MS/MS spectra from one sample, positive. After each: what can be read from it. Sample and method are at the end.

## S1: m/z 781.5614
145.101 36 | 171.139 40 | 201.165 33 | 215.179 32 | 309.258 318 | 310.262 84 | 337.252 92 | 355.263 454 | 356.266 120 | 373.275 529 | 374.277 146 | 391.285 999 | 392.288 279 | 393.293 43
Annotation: Composition C48H77O8+; not identified further. Likely class: Steroids and steroid derivatives. (p = 1.00). Retention time: 5.0 min.
Annotated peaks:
- 391.285 = C24H39O4+
- 373.275 = C24H37O3+
- 355.263 = C24H35O2+
- 337.252 = C24H33O+
- 309.258 = C23H33+

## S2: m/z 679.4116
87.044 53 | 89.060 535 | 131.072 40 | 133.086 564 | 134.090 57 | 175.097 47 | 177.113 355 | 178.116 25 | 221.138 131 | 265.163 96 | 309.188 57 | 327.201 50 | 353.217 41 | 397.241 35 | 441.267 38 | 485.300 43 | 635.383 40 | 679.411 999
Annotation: Composition C30H63O16+; not identified further. (p = 0.98). Retention time: 3.0 min.
Annotated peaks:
- 679.411 = precursor
- 635.383 = C28H59O15+ loss of C2H4O
- 353.217 = C16H33O8+
- 327.201 = C14H31O8+
- 221.138 = C10H21O5+
- 177.113 = C8H17O4+
- 175.097 = C8H15O4+
- 133.086 = C6H13O3+
- 89.060 = C4H9O2+
- 87.044 = C4H7O2+

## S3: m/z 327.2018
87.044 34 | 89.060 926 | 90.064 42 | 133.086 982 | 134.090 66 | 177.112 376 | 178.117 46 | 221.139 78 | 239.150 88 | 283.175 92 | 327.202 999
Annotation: Composition C14H31O8+; not identified further. (p = 1.00). Retention time: 2.3 min.
Annotated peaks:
- 327.202 = precursor
- 283.175 = C12H27O7+ loss of C2H4O
- 239.150 = C10H23O6+ loss of C4H8O2
- 221.139 = C10H21O5+
- 177.112 = C8H17O4+
- 133.086 = C6H13O3+
- 89.060 = C4H9O2+

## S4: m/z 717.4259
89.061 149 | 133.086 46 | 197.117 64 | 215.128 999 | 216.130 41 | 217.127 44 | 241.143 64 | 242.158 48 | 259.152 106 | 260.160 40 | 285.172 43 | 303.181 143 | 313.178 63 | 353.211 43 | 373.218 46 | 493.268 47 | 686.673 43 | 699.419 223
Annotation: Likely formula C33H64O16 ([M+H]+, ion C33H65O16+). (p = 0.90). Retention time: 3.9 min.
Structure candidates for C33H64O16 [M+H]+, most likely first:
- O=C(O)CCCCCCCC(=O)OCCOCCOCCOCCOCCOCCOCCOCCOCCOCCOCCOCCO (in silico): 0.21
- none of these: 0.79
Annotated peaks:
- 699.419 = C33H63O15+ loss of H2O
- 373.218 = C26H29O2+
- 353.211 = C23H29O3+
- 303.181 = C15H27O6+
- 241.143 = C13H21O4+
- 215.128 = C11H19O4+
- 197.117 = C11H17O3+
- 133.086 = C6H13O3+
- 89.061 = C4H9O2+

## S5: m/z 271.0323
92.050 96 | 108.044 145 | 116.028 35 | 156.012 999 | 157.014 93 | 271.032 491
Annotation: [M+H]+, C9H10N4O2S2, Cc1nnc(NS(=O)(=O)c2ccc(N)cc2)s1, sulfamethizole [level 2] Regioisomers cannot be ruled out by MS2. Retention time: 2.4 min.
Annotated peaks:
- 271.032 = precursor
- 156.012 = C6H6NO2S+ (piece *S(=O)(=O)c1ccc(N)cc1)
- 116.028 = C3H6N3S+
- 108.044 = C6H6NO+
- 92.050 = C6H6N+ (piece *c1ccc(N)cc1)

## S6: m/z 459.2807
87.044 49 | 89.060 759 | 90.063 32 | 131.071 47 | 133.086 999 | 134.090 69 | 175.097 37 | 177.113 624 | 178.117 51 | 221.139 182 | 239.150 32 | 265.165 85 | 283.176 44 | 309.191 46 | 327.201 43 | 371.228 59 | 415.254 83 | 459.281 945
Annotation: decaethylene glycol, C20H42O11, [M+H]+, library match (level 2). SMILES OCCOCCOCCOCCOCCOCCOCCOCCOCCOCCO A positional isomer or stereoisomer could give the same spectrum. Retention time: 2.6 min.
Annotated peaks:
- 459.281 = precursor
- 415.254 = C18H39O10+ loss of C2H4O
- 371.228 = C16H35O9+ (piece *OCCOCCOCCOCCOCCOCCOCCOCCO)
- 327.201 = C14H31O8+ (piece *OCCOCCOCCOCCOCCOCCOCCO)
- 309.191 = C14H29O7+ (piece *CCOCCOCCOCCOCCOCCOCCO)
- 283.176 = C12H27O7+ (piece *OCCOCCOCCOCCOCCOCCO)
- 265.165 = C12H25O6+ (piece *CCOCCOCCOCCOCCOCCO)
- 239.150 = C10H23O6+ (piece *OCCOCCOCCOCCOCCO)
- 221.139 = C10H21O5+ (piece *CCOCCOCCOCCOCCO)
- 177.113 = C8H17O4+ (piece *CCOCCOCCOCCO)
- 175.097 = C8H15O4+
- 133.086 = C6H13O3+ (piece *CCOCCOCCO)
- 131.071 = C6H11O3+
- 89.060 = C4H9O2+ (piece *CCOCCO)
- 87.044 = C4H7O2+

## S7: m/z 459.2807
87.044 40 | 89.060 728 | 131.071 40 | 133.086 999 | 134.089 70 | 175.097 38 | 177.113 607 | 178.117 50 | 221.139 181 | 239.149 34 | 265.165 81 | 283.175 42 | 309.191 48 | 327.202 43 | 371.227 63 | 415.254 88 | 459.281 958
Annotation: decaethylene glycol, C20H42O11, [M+H]+, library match (level 2). SMILES C(COCCO)OCCOCCOCCOCCOCCOCCOCCOCCO. Retention time: 2.6 min.
Annotated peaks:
- 459.281 = precursor
- 415.254 = C18H39O10+ loss of C2H4O
- 371.227 = C16H35O9+ (piece *OCCOCCOCCOCCOCCOCCOCCOCCO)
- 327.202 = C14H31O8+ (piece *OCCOCCOCCOCCOCCOCCOCCO)
- 309.191 = C14H29O7+ (piece *CCOCCOCCOCCOCCOCCOCCO)
- 283.175 = C12H27O7+ (piece *OCCOCCOCCOCCOCCOCCO)
- 265.165 = C12H25O6+ (piece *CCOCCOCCOCCOCCOCCO)
- 239.149 = C10H23O6+ (piece *OCCOCCOCCOCCOCCO)
- 221.139 = C10H21O5+ (piece *CCOCCOCCOCCOCCO)
- 177.113 = C8H17O4+ (piece *CCOCCOCCOCCO)
- 175.097 = C8H15O4+
- 133.086 = C6H13O3+ (piece *CCOCCOCCO)
- 131.071 = C6H11O3+
- 89.060 = C4H9O2+ (piece *CCOCCO)
- 87.044 = C4H7O2+

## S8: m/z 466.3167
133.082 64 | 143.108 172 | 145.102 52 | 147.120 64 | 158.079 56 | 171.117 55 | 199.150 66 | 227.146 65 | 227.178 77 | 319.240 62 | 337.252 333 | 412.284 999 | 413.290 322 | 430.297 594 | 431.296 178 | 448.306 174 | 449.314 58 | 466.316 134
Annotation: Level 3: C26H43NO6 | [M+H]+ | glycocholic acid or isomer | CC(CCC(=O)NCC(=O)O)C1CCC2C3C(O)CC4CC(O)CCC4(C)C3CC(O)C12C. Retention time: 4.2 min.
Annotated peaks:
- 466.316 = precursor
- 448.306 = C26H42NO5+ loss of H2O
- 430.297 = C26H40NO4+ loss of 2 H2O
- 413.290 = C23H41O6+ loss of C3H3N
- 412.284 = C23H40O6+•
- 337.252 = C24H33O+
- 171.117 = C13H15+

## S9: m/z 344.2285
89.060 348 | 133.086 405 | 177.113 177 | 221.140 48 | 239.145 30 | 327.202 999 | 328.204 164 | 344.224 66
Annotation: heptaethylene glycol, OCCOCCOCCOCCOCCOCCOCCO; C14H30O8, [M+NH4]+. No standard was run. (p = 0.97). Retention time: 2.2 min.
Structure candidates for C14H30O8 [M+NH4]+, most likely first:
- heptaethylene glycol, OCCOCCOCCOCCOCCOCCOCCO: 0.97
- none of these: 0.03
Annotated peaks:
- 327.202 = C14H31O8+ loss of NH3
- 177.113 = C8H17O4+ (piece *CCOCCOCCOCCO)
- 133.086 = C6H13O3+ (piece *CCOCCOCCO)
- 89.060 = C4H9O2+ (piece *CCOCCO)

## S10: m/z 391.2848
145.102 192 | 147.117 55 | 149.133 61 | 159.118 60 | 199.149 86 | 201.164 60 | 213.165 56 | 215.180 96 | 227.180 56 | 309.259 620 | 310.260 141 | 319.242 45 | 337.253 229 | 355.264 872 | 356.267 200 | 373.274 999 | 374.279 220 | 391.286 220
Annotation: C24H38O4, seen as [M+H]+. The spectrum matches 12-Ketolithocholic acid, CC(CCC(=O)O)C1CCC2C3CCC4CC(O)CCC4(C)C3CC(=O)C12C (MSI level 2). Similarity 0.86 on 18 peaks. Retention time: 5.0 min.
Annotated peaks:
- 391.286 = precursor
- 373.274 = C24H37O3+ loss of H2O
- 355.264 = C24H35O2+ loss of 2 H2O
- 337.253 = C24H33O+ loss of 3 H2O
- 319.242 = C24H31+ loss of H8O4
- 309.259 = C23H33+ loss of CH6O4
- 227.180 = C17H23+
- 215.180 = C16H23+
- 201.164 = C15H21+
- 199.149 = C15H19+
- 149.133 = C11H17+
- 145.102 = C11H13+

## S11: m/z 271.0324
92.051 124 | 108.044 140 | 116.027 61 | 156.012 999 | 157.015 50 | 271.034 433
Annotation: [M+H]+, C9H10N4O2S2, Cc1nnc(NS(=O)(=O)c2ccc(N)cc2)s1, sulfamethizole [level 2]. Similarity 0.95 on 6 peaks. Retention time: 2.4 min.
Annotated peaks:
- 271.034 = precursor
- 156.012 = C6H6NO2S+ (piece *S(=O)(=O)c1ccc(N)cc1)
- 116.027 = C3H6N3S+
- 108.044 = C6H6NO+
- 92.051 = C6H6N+ (piece *c1ccc(N)cc1)

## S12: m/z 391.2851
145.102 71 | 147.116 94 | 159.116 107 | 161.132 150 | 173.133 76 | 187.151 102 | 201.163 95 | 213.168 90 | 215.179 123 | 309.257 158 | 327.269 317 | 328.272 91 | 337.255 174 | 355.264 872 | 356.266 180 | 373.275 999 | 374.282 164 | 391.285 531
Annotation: Tentative: 12-Ketolithocholic acid (C24H38O4, [M+H]+), CC(CCC(=O)O)C1CCC2C3CCC4CC(O)CCC4(C)C3CC(=O)C12C, or a close isomer. Retention time: 4.8 min.
Annotated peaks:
- 391.285 = precursor
- 373.275 = C24H37O3+ loss of H2O
- 355.264 = C24H35O2+ loss of 2 H2O
- 327.269 = C23H35O+ loss of CH2O2 + H2O
- 215.179 = C16H23+
- 201.163 = C15H21+
- 173.133 = C13H17+
- 161.132 = C12H17+
- 147.116 = C11H15+
- 145.102 = C11H13+

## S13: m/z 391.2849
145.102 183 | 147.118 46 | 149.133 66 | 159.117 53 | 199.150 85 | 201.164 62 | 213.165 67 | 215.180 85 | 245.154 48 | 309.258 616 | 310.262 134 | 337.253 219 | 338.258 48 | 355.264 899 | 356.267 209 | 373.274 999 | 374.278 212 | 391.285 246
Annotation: Level 2: 12-Ketolithocholic acid | C24H38O4 | [M+H]+ | CC(CCC(=O)O)C1CCC2C3CCC4CC(O)CCC4(C)C3CC(=O)C12C. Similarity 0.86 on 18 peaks. Retention time: 5.0 min.
Annotated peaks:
- 391.285 = precursor
- 373.274 = C24H37O3+ loss of H2O
- 355.264 = C24H35O2+ loss of 2 H2O
- 337.253 = C24H33O+ loss of 3 H2O
- 309.258 = C23H33+ loss of CH6O4
- 245.154 = C16H21O2+
- 215.180 = C16H23+
- 201.164 = C15H21+
- 149.133 = C11H17+
- 145.102 = C11H13+

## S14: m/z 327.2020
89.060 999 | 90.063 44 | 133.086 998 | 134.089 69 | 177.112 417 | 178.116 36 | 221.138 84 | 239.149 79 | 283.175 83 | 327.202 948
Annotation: Composition C14H31O8+; not identified further. (p = 1.00). Retention time: 2.3 min.
Annotated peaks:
- 327.202 = precursor
- 283.175 = C12H27O7+ loss of C2H4O
- 239.149 = C10H23O6+ loss of C4H8O2
- 221.138 = C10H21O5+
- 177.112 = C8H17O4+
- 133.086 = C6H13O3+
- 89.060 = C4H9O2+

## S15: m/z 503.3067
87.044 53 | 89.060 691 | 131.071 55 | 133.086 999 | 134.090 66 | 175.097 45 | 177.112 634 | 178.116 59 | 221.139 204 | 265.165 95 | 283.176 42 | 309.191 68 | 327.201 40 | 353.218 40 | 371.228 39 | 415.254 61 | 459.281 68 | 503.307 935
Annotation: Neutral formula C22H46O12 ([M+H]+); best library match undecaethylene glycol, SMILES OCCOCCOCCOCCOCCOCCOCCOCCOCCOCCOCCO. Regioisomers cannot be ruled out by MS2. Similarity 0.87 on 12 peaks. Retention time: 2.7 min.
Annotated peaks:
- 503.307 = precursor
- 459.281 = C20H43O11+ loss of C2H4O
- 327.201 = C14H31O8+ (piece *OCCOCCOCCOCCOCCOCCOCCO)
- 283.176 = C12H27O7+ (piece *OCCOCCOCCOCCOCCOCCO)
- 265.165 = C12H25O6+ (piece *CCOCCOCCOCCOCCOCCO)
- 221.139 = C10H21O5+ (piece *CCOCCOCCOCCOCCO)
- 177.112 = C8H17O4+ (piece *CCOCCOCCOCCO)
- 175.097 = C8H15O4+
- 133.086 = C6H13O3+ (piece *CCOCCOCCO)
- 131.071 = C6H11O3+
- 89.060 = C4H9O2+ (piece *CCOCCO)
- 87.044 = C4H7O2+

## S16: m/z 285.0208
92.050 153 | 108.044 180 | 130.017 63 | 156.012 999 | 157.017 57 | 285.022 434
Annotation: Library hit: Sulfachloropyridazine; C10H9ClN4O2S; [M+H]+; Nc1ccc(S(=O)(=O)Nc2ccc(Cl)nn2)cc1. Ambiguous: Sulfaclozine (Nc1ccc(S(=O)(=O)Nc2cncc(Cl)n2)cc1) fits too. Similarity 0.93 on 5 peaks. Retention time: 2.7 min.
Annotated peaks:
- 285.022 = precursor
- 156.012 = C6H6NO2S+
- 130.017 = C4H5ClN3+
- 108.044 = C6H6NO+
- 92.050 = C6H6N+

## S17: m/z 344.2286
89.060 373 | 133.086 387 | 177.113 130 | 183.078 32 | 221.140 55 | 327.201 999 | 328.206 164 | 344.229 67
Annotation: heptaethylene glycol, OCCOCCOCCOCCOCCOCCOCCO; C14H30O8, [M+NH4]+. No standard was run. (p = 0.97). Retention time: 2.3 min.
Structure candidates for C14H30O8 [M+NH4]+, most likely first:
- heptaethylene glycol, OCCOCCOCCOCCOCCOCCOCCO: 0.97
- none of these: 0.03
Annotated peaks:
- 344.229 = precursor
- 327.201 = C14H31O8+ loss of NH3
- 177.113 = C8H17O4+ (piece *CCOCCOCCOCCO)
- 133.086 = C6H13O3+ (piece *CCOCCOCCO)
- 89.060 = C4H9O2+ (piece *CCOCCO)

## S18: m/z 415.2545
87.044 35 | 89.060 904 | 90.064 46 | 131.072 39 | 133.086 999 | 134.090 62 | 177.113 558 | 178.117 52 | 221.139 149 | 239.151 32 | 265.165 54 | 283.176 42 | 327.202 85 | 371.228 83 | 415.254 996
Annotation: Nonaethylene glycol, C18H38O10, [M+H]+, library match (level 2). SMILES OCCOCCOCCOCCOCCOCCOCCOCCOCCO. Retention time: 2.5 min.
Annotated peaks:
- 415.254 = precursor
- 371.228 = C16H35O9+ loss of C2H4O
- 327.202 = C14H31O8+ (piece *OCCOCCOCCOCCOCCOCCOCCO)
- 283.176 = C12H27O7+ (piece *OCCOCCOCCOCCOCCOCCO)
- 265.165 = C12H25O6+ (piece *CCOCCOCCOCCOCCOCCO)
- 221.139 = C10H21O5+ (piece *CCOCCOCCOCCOCCO)
- 177.113 = C8H17O4+ (piece *CCOCCOCCOCCO)
- 133.086 = C6H13O3+ (piece *CCOCCOCCO)
- 89.060 = C4H9O2+ (piece *CCOCCO)
- 87.044 = C4H7O2+

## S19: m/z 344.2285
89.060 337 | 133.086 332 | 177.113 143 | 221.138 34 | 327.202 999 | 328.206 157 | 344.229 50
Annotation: heptaethylene glycol, OCCOCCOCCOCCOCCOCCOCCO; C14H30O8, [M+NH4]+. No standard was run. (p = 0.97). Retention time: 2.3 min.
Structure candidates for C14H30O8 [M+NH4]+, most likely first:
- heptaethylene glycol, OCCOCCOCCOCCOCCOCCOCCO: 0.97
- none of these: 0.03
Annotated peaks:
- 344.229 = precursor
- 327.202 = C14H31O8+ loss of NH3
- 177.113 = C8H17O4+ (piece *CCOCCOCCOCCO)
- 133.086 = C6H13O3+ (piece *CCOCCOCCO)
- 89.060 = C4H9O2+ (piece *CCOCCO)

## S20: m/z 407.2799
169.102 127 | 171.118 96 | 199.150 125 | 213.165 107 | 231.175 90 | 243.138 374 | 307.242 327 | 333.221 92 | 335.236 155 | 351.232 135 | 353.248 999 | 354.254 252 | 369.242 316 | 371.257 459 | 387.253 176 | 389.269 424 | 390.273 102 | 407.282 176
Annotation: C24H38O5, [M+H]+: 3-alpha-7-beta-12-keto or an isomer (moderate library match). CC(CCC(=O)O)C1CCC2C3C(O)CC4CC(O)CCC4(C)C3CC(=O)C12C. Retention time: 4.3 min.
Annotated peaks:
- 407.282 = precursor
- 389.269 = C24H37O4+ loss of H2O
- 371.257 = C24H35O3+ loss of 2 H2O
- 353.248 = C24H33O2+ loss of 3 H2O
- 307.242 = C23H31+
- 231.175 = C16H23O+
- 171.118 = C13H15+
- 169.102 = C13H13+

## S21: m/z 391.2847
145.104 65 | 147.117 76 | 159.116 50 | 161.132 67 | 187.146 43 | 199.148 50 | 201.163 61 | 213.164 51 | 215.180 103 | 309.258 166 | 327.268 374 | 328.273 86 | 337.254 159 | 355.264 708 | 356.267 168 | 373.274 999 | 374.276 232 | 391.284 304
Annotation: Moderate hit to 12-Ketolithocholic acid, CC(CCC(=O)O)C1CCC2C3CCC4CC(O)CCC4(C)C3CC(=O)C12C; C24H38O4 as [M+H]+. The formula is firmer than the structure. Retention time: 4.8 min.
Annotated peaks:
- 391.284 = precursor
- 373.274 = C24H37O3+ loss of H2O
- 355.264 = C24H35O2+ loss of 2 H2O
- 337.254 = C24H33O+ loss of 3 H2O
- 327.268 = C23H35O+ loss of CH2O2 + H2O
- 309.258 = C23H33+ loss of CH6O4
- 215.180 = C16H23+
- 213.164 = C16H21+
- 199.148 = C15H19+
- 161.132 = C12H17+
- 159.116 = C12H15+
- 147.117 = C11H15+

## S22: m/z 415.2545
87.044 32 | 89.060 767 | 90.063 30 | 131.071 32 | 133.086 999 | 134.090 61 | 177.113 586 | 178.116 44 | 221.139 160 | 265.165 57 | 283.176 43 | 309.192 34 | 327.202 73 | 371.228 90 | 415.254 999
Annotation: Nonaethylene glycol, C18H38O10, [M+H]+, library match (level 2). SMILES OCCOCCOCCOCCOCCOCCOCCOCCOCCO. Retention time: 2.5 min.
Annotated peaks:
- 415.254 = precursor
- 371.228 = C16H35O9+ loss of C2H4O
- 327.202 = C14H31O8+ (piece *OCCOCCOCCOCCOCCOCCOCCO)
- 309.192 = C14H29O7+ (piece *CCOCCOCCOCCOCCOCCOCCO)
- 283.176 = C12H27O7+ (piece *OCCOCCOCCOCCOCCOCCO)
- 265.165 = C12H25O6+ (piece *CCOCCOCCOCCOCCOCCO)
- 221.139 = C10H21O5+ (piece *CCOCCOCCOCCOCCO)
- 177.113 = C8H17O4+ (piece *CCOCCOCCOCCO)
- 133.086 = C6H13O3+ (piece *CCOCCOCCO)
- 131.071 = C6H11O3+
- 89.060 = C4H9O2+ (piece *CCOCCO)
- 87.044 = C4H7O2+

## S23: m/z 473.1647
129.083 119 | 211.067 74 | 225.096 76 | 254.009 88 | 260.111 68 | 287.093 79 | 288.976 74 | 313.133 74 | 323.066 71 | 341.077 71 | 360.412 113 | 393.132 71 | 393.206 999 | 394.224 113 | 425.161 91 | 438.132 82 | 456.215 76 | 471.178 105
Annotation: No confident match or formula. Retention time: 2.2 min.

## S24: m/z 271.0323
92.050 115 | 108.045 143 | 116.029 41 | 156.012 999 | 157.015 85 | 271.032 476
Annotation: Putatively sulfamethizole (C9H10N4O2S2, [M+H]+): N(c1nnc(C)s1)S(=O)(=O)c1ccc(N)cc1. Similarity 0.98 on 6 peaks. Retention time: 2.4 min.
Annotated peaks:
- 271.032 = precursor
- 156.012 = C6H6NO2S+ (piece *S(=O)(=O)c1ccc(N)cc1)
- 108.045 = C6H6NO+
- 92.050 = C6H6N+ (piece *c1ccc(N)cc1)

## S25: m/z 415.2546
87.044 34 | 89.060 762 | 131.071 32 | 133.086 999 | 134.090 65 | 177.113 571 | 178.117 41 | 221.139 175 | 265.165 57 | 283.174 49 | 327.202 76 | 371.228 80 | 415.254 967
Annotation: Neutral formula C18H38O10 ([M+H]+); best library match Nonaethylene glycol, SMILES OCCOCCOCCOCCOCCOCCOCCOCCOCCO. A positional isomer or stereoisomer could give the same spectrum. Retention time: 2.5 min.
Annotated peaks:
- 415.254 = precursor
- 371.228 = C16H35O9+ loss of C2H4O
- 327.202 = C14H31O8+ (piece *OCCOCCOCCOCCOCCOCCOCCO)
- 265.165 = C12H25O6+ (piece *CCOCCOCCOCCOCCOCCO)
- 221.139 = C10H21O5+ (piece *CCOCCOCCOCCOCCO)
- 177.113 = C8H17O4+ (piece *CCOCCOCCOCCO)
- 133.086 = C6H13O3+ (piece *CCOCCOCCO)
- 131.071 = C6H11O3+
- 89.060 = C4H9O2+ (piece *CCOCCO)
- 87.044 = C4H7O2+

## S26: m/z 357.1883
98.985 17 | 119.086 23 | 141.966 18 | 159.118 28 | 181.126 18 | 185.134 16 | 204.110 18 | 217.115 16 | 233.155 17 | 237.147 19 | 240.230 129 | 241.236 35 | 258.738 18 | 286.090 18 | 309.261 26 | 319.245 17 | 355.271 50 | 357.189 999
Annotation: No confident match or formula. Retention time: 4.8 min.

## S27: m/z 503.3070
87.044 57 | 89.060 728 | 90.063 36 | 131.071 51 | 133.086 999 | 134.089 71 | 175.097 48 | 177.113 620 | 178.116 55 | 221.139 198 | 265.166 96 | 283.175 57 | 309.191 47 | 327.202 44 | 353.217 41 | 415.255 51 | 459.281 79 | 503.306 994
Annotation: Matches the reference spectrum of undecaethylene glycol. Formula C22H46O12, ion [M+H]+, structure OCCOCCOCCOCCOCCOCCOCCOCCOCCOCCOCCO. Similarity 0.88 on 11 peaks. Retention time: 2.8 min.
Annotated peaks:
- 503.306 = precursor
- 459.281 = C20H43O11+ loss of C2H4O
- 327.202 = C14H31O8+ (piece *OCCOCCOCCOCCOCCOCCOCCO)
- 283.175 = C12H27O7+ (piece *OCCOCCOCCOCCOCCOCCO)
- 265.166 = C12H25O6+ (piece *CCOCCOCCOCCOCCOCCO)
- 221.139 = C10H21O5+ (piece *CCOCCOCCOCCOCCO)
- 177.113 = C8H17O4+ (piece *CCOCCOCCOCCO)
- 175.097 = C8H15O4+
- 133.086 = C6H13O3+ (piece *CCOCCOCCO)
- 131.071 = C6H11O3+
- 89.060 = C4H9O2+ (piece *CCOCCO)
- 87.044 = C4H7O2+

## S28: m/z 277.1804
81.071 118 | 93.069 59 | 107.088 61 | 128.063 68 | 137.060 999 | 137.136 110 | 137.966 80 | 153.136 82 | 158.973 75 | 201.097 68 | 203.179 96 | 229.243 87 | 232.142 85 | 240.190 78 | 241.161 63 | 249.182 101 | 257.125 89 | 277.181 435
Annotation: Composition C17H25O3+; not identified further. (p = 0.97). Retention time: 4.7 min.
Structure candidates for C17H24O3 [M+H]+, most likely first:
- shogaol, CCCCCC=CC(=O)CCc1ccc(O)c(OC)c1: 0.07
- 1-(3-hydroxy-4-methoxyphenyl)dec-3-en-5-one, CCCCCC(=O)C=CCCc1ccc(OC)c(O)c1: 0.04
- 1-(4-hydroxy-3-methoxyphenyl)dec-7-en-3-one, CCC=CCCCC(=O)CCc1ccc(O)c(OC)c1: 0.04
- 10-(4-hydroxy-3-methoxyphenyl)dec-4-en-3-one, CCC(=O)C=CCCCCCc1ccc(O)c(OC)c1: 0.03
- none of these: 0.82
Annotated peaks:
- 277.181 = precursor
- 203.179 = C15H23+ loss of C2H2O3
- 137.060 = C8H9O2+
- 81.071 = C6H9+

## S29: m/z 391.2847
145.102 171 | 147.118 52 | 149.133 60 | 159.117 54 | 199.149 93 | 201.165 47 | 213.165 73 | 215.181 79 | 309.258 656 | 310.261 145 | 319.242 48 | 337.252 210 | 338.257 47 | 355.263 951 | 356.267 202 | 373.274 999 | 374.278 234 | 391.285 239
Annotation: Neutral formula C24H38O4 ([M+H]+); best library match 12-Ketolithocholic acid, SMILES C1CC2C3CCC4CC(O)CCC4(C)C3CC(=O)C2(C)C1C(C)CCC(=O)O. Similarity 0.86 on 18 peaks. Retention time: 5.0 min.
Annotated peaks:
- 391.285 = precursor
- 373.274 = C24H37O3+ loss of H2O
- 355.263 = C24H35O2+ loss of 2 H2O
- 337.252 = C24H33O+ loss of 3 H2O
- 319.242 = C24H31+ loss of H8O4
- 309.258 = C23H33+ loss of CH6O4
- 215.181 = C16H23+
- 213.165 = C16H21+
- 201.165 = C15H21+
- 199.149 = C15H19+
- 149.133 = C11H17+
- 145.102 = C11H13+

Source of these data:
Sample origin: Homo sapiens
MS platform: maXis impact HD
Extract: 90% ethanol-water
Method: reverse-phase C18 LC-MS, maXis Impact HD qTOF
Material: stool (fecal swab)
Study: American Gut Phase 1 - Metabolomics
